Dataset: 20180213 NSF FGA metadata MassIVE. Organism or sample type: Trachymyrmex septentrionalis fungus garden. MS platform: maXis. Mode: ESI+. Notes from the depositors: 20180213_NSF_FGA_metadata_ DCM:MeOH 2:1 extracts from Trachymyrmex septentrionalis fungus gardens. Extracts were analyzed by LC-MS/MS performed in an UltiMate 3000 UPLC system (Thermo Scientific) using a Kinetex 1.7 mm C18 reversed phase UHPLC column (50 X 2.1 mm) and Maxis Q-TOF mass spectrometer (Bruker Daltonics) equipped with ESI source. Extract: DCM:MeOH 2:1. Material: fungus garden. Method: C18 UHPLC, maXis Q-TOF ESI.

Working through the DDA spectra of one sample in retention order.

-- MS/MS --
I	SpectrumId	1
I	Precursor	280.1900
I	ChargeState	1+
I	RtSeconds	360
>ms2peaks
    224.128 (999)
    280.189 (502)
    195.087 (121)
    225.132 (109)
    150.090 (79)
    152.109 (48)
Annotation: Ion C16H26NO3+, likely [M+H]+ of C16H25NO3; structure open. Estimated probability 0.97.

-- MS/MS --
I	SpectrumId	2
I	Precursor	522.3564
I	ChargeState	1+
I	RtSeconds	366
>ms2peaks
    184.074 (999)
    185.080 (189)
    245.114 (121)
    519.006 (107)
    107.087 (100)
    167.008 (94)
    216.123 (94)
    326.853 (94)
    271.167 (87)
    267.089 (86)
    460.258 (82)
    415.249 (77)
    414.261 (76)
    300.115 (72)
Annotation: Composition C26H53NO7P+; not identified further. Class: Glycerophospholipids. Estimated probability 0.96.

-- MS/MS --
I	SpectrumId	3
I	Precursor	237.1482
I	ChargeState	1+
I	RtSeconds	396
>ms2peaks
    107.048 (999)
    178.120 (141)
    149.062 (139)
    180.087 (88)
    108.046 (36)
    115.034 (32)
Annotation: Ion C14H21O3+, likely [M+H]+ of C14H20O3; structure open. Estimated probability 0.97.
Possible structures for C14H20O3 [M+H]+ (probability): methyl 3-(4-butoxyphenyl)propanoate, CCCCOc1ccc(CCC(=O)OC)cc1, p=0.32 | methyl 3-[4-(2-methylpropoxy)phenyl]propanoate, COC(=O)CCc1ccc(OCC(C)C)cc1, p=0.04 | something else, p=0.64

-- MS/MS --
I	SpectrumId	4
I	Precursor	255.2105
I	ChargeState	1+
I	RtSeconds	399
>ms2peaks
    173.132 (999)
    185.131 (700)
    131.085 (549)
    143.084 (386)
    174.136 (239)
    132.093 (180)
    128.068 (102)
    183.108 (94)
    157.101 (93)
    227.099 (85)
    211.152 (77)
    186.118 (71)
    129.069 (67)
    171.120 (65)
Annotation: Composition C19H27+; not identified further. Estimated probability 0.99.
Possible structures (probability): 18-Norabieta-8,11,13-trien-4-ol, CC(C)c1ccc2c(c1)CCC1C(C)(O)CCCC21C as [M+H-H2O]+, p=0.31 | CC1=CCCC2(C)c3ccc(C(C)C)cc3CCC12 as [M+H]+ (in silico), p=0.06 | CC1=CCC2(C)c3ccc(C(C)C)cc3CCC2C1 as [M+H]+, p=0.04 | something else, p=0.59

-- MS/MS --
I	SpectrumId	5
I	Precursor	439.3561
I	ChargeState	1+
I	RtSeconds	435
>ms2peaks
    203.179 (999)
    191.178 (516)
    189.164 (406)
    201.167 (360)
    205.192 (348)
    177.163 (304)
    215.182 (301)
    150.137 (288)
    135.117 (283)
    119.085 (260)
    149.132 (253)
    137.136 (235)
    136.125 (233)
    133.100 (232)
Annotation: Composition C30H47O2+; not identified further. Class: Prenol lipids. Estimated probability 1.00.

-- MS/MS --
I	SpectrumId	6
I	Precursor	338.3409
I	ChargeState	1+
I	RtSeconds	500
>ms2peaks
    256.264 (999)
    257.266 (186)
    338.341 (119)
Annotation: Ion C22H44NO+, likely [M+H]+ of C22H43NO; structure open. Class: Fatty Acyls. Estimated probability 0.98.
Possible structures for C22H43NO [M+H]+ (probability): N-cyclohexylhexadecanamide, CCCCCCCCCCCCCCCC(=O)NC1CCCCC1, p=0.53 | something else, p=0.47

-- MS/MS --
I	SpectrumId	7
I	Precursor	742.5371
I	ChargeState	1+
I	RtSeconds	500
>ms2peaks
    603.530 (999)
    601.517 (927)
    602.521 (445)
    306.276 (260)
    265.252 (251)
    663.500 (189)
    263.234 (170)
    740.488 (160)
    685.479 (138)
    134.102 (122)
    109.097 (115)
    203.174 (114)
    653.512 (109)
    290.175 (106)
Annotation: phosphatidylethanolamine; PE 36:3; C41H76NO8P; [M+H]+.

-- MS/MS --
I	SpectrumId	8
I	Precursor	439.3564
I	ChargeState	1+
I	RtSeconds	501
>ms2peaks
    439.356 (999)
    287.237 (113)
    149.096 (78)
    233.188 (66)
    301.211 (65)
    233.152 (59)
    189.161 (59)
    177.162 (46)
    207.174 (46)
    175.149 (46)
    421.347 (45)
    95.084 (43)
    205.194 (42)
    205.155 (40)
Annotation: Ion C30H47O2+, likely [M+H]+ of C30H46O2; structure open. Class: Prenol lipids. Estimated probability 0.92.
Possible structures for C30H46O2 [M+H]+ (probability): Olean-12-ene-3,11-dione, CC1(C)CCC2(C)CCC3(C)C(=CC(=O)C4C5(C)CCC(=O)C(C)(C)C5CCC43C)C2C1, p=0.15 | CC1CCC2(C)CCC3(C)C(=CC(=O)C4C5(C)CCC(=O)C(C)(C)C5CCC43C)C2C1C, p=0.09 | CC1(CO)CCC2(C)CCC3(C)C(=CC(=O)C4C5(C)CC=CC(C)(C)C5CCC43C)C2C1, p=0.06 | something else, p=0.70

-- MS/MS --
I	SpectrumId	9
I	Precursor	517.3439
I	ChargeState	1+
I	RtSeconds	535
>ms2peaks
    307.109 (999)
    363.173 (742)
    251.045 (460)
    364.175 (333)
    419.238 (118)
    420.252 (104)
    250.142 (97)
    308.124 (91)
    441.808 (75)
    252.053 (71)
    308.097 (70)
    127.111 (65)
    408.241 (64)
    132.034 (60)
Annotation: Ion C31H50O4P+, likely [M+H]+ of C31H49O4P; structure open. Class: Organic phosphoric acids and derivatives. Estimated probability 0.90.
Possible structures for C31H49O4P [M+H]+ (probability): CC(C)OP(=O)(Oc1ccc(C(C)(C)C)cc1C(C)(C)C)Oc1ccc(C(C)(C)C)cc1C(C)(C)C (in silico), p=0.14 | CCCOP(=O)(Oc1ccc(C(C)(C)C)cc1C(C)(C)C)Oc1ccc(C(C)(C)C)cc1C(C)(C)C (in silico), p=0.06 | something else, p=0.80

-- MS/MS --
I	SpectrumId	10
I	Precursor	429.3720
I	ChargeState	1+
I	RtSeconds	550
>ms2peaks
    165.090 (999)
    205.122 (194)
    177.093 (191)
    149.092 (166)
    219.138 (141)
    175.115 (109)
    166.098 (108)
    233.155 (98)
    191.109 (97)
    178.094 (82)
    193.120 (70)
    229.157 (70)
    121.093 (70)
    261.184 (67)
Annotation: Composition C29H49O2+; not identified further. Estimated probability 0.99.

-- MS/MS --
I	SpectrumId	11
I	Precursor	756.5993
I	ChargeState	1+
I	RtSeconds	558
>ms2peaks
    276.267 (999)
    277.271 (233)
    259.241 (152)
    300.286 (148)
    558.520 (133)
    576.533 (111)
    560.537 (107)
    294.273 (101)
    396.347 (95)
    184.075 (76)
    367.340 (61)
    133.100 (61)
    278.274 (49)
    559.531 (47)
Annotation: Ion C43H82NO9+, likely [M+H]+ of C43H81NO9; structure open. Class: Sphingolipids. Estimated probability 0.97.
